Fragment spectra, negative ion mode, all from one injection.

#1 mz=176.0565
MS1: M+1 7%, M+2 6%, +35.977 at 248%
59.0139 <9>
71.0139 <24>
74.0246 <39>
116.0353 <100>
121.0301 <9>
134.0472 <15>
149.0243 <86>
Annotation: The ion is C6H10NO5-. Estimated probability 0.99. RT 2.9 min. CE 30.
Annotated peaks: 59.0139 C2H3O2-; 71.0139 C3H3O2-; 74.0246 C2H4NO2-; 116.0353 C4H6NO3-

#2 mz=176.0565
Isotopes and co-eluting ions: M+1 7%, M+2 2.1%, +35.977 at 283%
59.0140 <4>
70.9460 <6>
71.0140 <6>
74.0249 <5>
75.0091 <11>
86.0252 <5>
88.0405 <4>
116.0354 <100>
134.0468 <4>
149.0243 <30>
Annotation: The ion is C6H10NO5-. Estimated probability 0.99. RT 2.6 min. CE 30.
Annotated peaks: 71.0140 C3H3O2-; 74.0249 C2H4NO2-; 75.0091 C2H3O3-; 86.0252 C3H4NO2-; 88.0405 C3H6NO2-; 116.0354 C4H6NO3-; 134.0468 C4H8NO4-

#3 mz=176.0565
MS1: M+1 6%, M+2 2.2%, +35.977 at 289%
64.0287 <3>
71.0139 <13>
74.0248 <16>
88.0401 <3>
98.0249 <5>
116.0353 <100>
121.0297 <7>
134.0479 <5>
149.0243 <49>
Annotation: The ion is C6H10NO5-. Estimated probability 0.99. RT 2.8 min. CE 30.
Annotated peaks: 71.0139 C3H3O2-; 74.0248 C2H4NO2-; 98.0249 C4H4NO2-; 116.0353 C4H6NO3-

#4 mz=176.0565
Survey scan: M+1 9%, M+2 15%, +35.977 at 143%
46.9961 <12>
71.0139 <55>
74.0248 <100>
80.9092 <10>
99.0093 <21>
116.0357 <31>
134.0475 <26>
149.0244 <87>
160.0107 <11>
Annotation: The ion is C6H10NO5-. Estimated probability 0.91. RT 3.0 min. CE 30.
Annotated peaks: 71.0139 C3H3O2-; 74.0248 C2H4NO2-; 99.0093 C4H3O3-; 116.0357 C4H6NO3-

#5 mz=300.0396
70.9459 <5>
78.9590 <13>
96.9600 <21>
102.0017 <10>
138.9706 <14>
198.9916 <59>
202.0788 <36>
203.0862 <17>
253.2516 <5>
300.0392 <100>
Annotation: Ion C8H14NO9S-, likely [M-H]- of C8H15NO9S; structure open. Estimated probability 0.99. RT 2.7 min. CE 30.
Chance of each structure for C8H15NO9S [M-H]-: N-Acetylglucosamine 6-sulfate, CC(=O)NC1C(O)OC(COS(=O)(=O)O)C(O)C1O: 0.14; CC(=O)NC1C(O)OC(CO)C(OS(=O)(=O)O)C1O: 0.07; N-acetyl-d-galactosamine 4-sulfate, CC(=O)NC(C=O)C(O)C(OS(=O)(=O)O)C(O)CO: 0.05; N-Acetylgalactosamine 6-sulfate, CC(=O)NC(C=O)C(O)C(O)C(O)COS(=O)(=O)O: 0.04; none of these: 0.70
Annotated peaks: 96.9600 HO4S-; 102.0017 C3H4NOS-; 138.9706 C2H3O5S-; 198.9916 C4H7O7S-; 300.0392 C8H14NO9S- precursor

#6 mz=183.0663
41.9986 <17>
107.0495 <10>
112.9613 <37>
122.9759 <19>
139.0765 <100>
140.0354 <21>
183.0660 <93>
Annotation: Ion C9H11O4-, likely [M-H]- of C9H12O4; structure open. Estimated probability 0.94. RT 2.7 min. CE 30.
Annotated peaks: 107.0495 C7H7O-; 139.0765 C8H11O2-; 183.0660 C9H11O4- precursor

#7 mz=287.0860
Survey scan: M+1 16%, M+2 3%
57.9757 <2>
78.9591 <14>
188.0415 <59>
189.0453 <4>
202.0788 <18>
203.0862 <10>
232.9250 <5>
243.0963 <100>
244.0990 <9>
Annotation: Ion C15H15N2O2S-, likely [M-H]- of C15H16N2O2S; structure open. Estimated probability 0.91. RT 2.5 min. CE 30.
Annotated peaks: 188.0415 C10H8N2S-•; 243.0963 C14H15N2S-

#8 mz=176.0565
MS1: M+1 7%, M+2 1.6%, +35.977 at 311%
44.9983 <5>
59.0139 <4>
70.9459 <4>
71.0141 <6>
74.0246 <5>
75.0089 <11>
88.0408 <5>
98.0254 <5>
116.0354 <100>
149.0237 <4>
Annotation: The ion is C6H10NO5-. Estimated probability 0.99. RT 2.5 min. CE 30.
Annotated peaks: 44.9983 CHO2-; 59.0139 C2H3O2-; 71.0141 C3H3O2-; 74.0246 C2H4NO2-; 75.0089 C2H3O3-; 88.0408 C3H6NO2-; 98.0254 C4H4NO2-; 116.0354 C4H6NO3-

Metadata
MS platform: Thermo Orbitrap Exploris 120
Study design: Untargeted metabolomics of wild-type and CRISPR TIGAR-knockout HT-29 Cl.16E goblet-like colon cells grown in bicarbonate-free DMEM with dialyzed serum. The design compares knockout with wild type, three biological replicates each, to see effects on the pentose phosphate pathway.
Run type: pooled QC
Sample: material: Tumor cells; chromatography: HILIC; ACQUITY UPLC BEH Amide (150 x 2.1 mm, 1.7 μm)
Data set: Comparative Untargeted Metabolomics of TIGAR-Knockout and Control HT29 CL.16E Cells
